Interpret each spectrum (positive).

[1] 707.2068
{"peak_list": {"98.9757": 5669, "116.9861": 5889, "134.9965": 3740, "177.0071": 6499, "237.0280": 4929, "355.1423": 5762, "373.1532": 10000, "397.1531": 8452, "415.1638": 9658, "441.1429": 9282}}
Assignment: No confident match or formula. Collision energy 27.5.

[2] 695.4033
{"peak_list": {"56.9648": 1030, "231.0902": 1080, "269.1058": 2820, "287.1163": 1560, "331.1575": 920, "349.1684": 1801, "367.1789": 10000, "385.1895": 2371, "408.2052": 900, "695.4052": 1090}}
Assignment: No confident match or formula. Collision energy 27.5.

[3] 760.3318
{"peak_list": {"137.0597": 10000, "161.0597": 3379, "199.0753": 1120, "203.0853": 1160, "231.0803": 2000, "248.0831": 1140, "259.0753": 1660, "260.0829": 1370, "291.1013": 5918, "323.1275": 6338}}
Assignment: Unassigned. Collision energy 27.5.

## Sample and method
Source given for the study: Hemerocallis fulva
Acquired on: Q Exactive
Title: Reference metabolome of Hemerocallis fulva, several tissues, redundant spectra removed
